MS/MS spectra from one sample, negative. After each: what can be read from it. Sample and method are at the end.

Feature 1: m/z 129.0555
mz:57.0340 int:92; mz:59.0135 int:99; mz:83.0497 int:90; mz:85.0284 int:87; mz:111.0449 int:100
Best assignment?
Ion formula C6H9O3-; adduct and structure open. Confidence 0.99. tR 488 s. Energy setting: 35.
Peak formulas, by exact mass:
- 57.0340 C3H5O- (loss of C3H4O2)
- 59.0135 C2H3O2- (loss of C4H6O)
- 83.0497 C5H7O- (loss of CH2O2)
- 85.0284 C4H5O2- (loss of C2H4O)
- 111.0449 C6H7O2- (loss of H2O)

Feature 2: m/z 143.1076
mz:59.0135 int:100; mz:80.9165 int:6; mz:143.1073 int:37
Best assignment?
Likely formula C8H16O2 ([M-H]-, ion C8H15O2-). Confidence 0.95. tR 561 s. Energy setting: 35.
Peak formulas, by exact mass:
- 59.0135 C2H3O2- (loss of C6H12)
- 143.1073 C8H15O2- (precursor)
Chance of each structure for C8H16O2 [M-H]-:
- Hexyl acetate, CCCCCCOC(C)=O, p=0.25
- not listed, p=0.75

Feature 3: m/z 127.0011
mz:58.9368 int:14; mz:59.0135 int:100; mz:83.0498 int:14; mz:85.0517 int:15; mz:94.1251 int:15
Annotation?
Ion formula C3H4NaO4-; adduct and structure open. This ion alone may not settle the call. Confidence 0.92. tR 564 s. Energy setting: 35.
Peak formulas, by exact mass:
- 59.0135 C2H3O2- (loss of CHNaO2)

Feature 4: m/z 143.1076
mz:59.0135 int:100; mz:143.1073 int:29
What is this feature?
Likely formula C8H16O2 ([M-H]-, ion C8H15O2-). Confidence 0.96. tR 686 s. Energy setting: 35.
Peak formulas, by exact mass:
- 59.0135 C2H3O2- (loss of C6H12)
- 143.1073 C8H15O2- (precursor)
Chance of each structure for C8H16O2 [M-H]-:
- Hexyl acetate, CCCCCCOC(C)=O, p=0.25
- not listed, p=0.75

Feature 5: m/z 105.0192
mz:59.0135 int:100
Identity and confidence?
Ion formula C3H5O4-; adduct and structure open. Confidence 1.00. tR 692 s. Energy setting: 35.
Peak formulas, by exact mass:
- 59.0135 C2H3O2- (loss of CH2O2)

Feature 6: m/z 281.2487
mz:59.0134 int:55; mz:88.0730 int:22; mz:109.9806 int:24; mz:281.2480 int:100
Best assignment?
Ion formula C18H33O2-; adduct and structure open. Confidence 0.92. tR 793 s. Energy setting: 35.
Peak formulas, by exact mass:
- 59.0134 C2H3O2-
- 281.2480 C18H33O2- (precursor)
Chance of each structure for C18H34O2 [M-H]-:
- 11E-Hexadecenyl acetate, CCCCC=CCCCCCCCCCCOC(C)=O, p=0.05
- 7-Hexadecenyl acetate, CCCCCCCCC=CCCCCCCOC(C)=O, p=0.05
- not listed, p=0.90

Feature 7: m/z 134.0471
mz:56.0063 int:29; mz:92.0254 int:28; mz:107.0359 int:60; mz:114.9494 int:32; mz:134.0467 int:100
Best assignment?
Ion formula C5H4N5-; adduct and structure open. Confidence 1.00. tR 817 s. Energy setting: 35.
Peak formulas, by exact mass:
- 92.0254 C4H2N3- (loss of CH2N2)
- 107.0359 C4H3N4- (loss of HCN)
- 134.0467 C5H4N5- (precursor)

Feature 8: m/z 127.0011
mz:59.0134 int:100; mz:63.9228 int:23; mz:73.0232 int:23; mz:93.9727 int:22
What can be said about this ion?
Ion formula C3H4NaO4-; adduct and structure open. This ion alone may not settle the call. Confidence 0.92. tR 968 s. Energy setting: 35.
Peak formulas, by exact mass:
- 59.0134 C2H3O2- (loss of CHNaO2)

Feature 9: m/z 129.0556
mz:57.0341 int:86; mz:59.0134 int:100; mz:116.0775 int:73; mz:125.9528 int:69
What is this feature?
Ion formula C6H9O3-; adduct and structure open. Confidence 1.00. tR 1079 s. Energy setting: 35.
Peak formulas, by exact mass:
- 57.0341 C3H5O- (loss of C3H4O2)
- 59.0134 C2H3O2- (loss of C4H6O)

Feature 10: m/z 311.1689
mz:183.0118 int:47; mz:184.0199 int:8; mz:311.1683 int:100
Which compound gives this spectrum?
Ion formula C17H27O3S-; adduct and structure open. Likely class: Benzene and substituted derivatives. Confidence 1.00. tR 1165 s. Energy setting: 35.
Peak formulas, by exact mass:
- 183.0118 C8H7O3S- (loss of C9H20)
- 184.0199 C8H8O3S-•
- 311.1683 C17H27O3S- (precursor)

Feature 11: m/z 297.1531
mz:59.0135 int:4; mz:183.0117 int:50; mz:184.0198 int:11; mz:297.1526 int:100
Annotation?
Likely formula C16H26O3S ([M-H]-, ion C16H25O3S-). Likely class: Benzene and substituted derivatives. Confidence 0.99. tR 1165 s. Energy setting: 35.
Peak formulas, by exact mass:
- 59.0135 C2H3O2-
- 183.0117 C8H7O3S- (loss of C8H18)
- 184.0198 C8H8O3S-•
- 297.1526 C16H25O3S- (precursor)
Chance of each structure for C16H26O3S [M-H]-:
- 4-decan-3-ylbenzenesulfonic acid, CCCCCCCC(CC)c1ccc(S(=O)(=O)O)cc1, p=0.09
- 4-decan-2-ylbenzenesulfonic acid, CCCCCCCCC(C)c1ccc(S(=O)(=O)O)cc1, p=0.07
- 4-decylbenzenesulfonic acid, CCCCCCCCCCc1ccc(S(=O)(=O)O)cc1, p=0.05
- 4-decan-5-ylbenzenesulfonic acid, CCCCCC(CCCC)c1ccc(S(=O)(=O)O)cc1, p=0.04
- C10-LAS, CCCCCCC(CCC)c1ccc(S(=O)(=O)O)cc1, p=0.04
- not listed, p=0.71

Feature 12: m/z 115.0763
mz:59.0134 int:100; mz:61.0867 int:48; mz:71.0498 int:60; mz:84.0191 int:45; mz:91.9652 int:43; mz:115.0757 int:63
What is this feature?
Ion formula C6H11O2-; adduct and structure open. Confidence 1.00. tR 1182 s. Energy setting: 35.
Peak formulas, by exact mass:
- 59.0134 C2H3O2- (loss of C4H8)
- 71.0498 C4H7O- (loss of C2H4O)
- 115.0757 C6H11O2- (precursor)

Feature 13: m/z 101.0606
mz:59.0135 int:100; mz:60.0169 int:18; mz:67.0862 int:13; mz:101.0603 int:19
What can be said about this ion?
Ion formula C5H9O2-; adduct and structure open. Confidence 0.91. tR 1246 s. Energy setting: 35.
Peak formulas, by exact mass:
- 59.0135 C2H3O2- (loss of C3H6)
- 101.0603 C5H9O2- (precursor)
Chance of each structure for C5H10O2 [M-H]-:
- Propyl acetate, CCCOC(C)=O, p=0.10
- Isopropyl acetate, CC(=O)OC(C)C, p=0.10
- Methyl butyrate, CCCC(=O)OC, p=0.05
- not listed, p=0.75

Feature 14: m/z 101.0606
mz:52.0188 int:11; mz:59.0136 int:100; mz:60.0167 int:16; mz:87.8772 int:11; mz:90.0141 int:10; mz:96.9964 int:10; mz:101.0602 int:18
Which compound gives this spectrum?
Ion formula C5H9O2-; adduct and structure open. Confidence 0.91. tR 1289 s. Energy setting: 35.
Peak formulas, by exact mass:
- 59.0136 C2H3O2- (loss of C3H6)
- 101.0602 C5H9O2- (precursor)
Chance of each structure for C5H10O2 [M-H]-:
- Propyl acetate, CCCOC(C)=O, p=0.12
- Isopropyl acetate, CC(=O)OC(C)C, p=0.12
- Methyl butyrate, CCCC(=O)OC, p=0.05
- not listed, p=0.71

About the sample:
Source: Vibrio cholerae
MS platform: Thermo Fusion Orbitrap
This injection: material: bacterial cells; method: hilic neg; strain: N16961 background
Project: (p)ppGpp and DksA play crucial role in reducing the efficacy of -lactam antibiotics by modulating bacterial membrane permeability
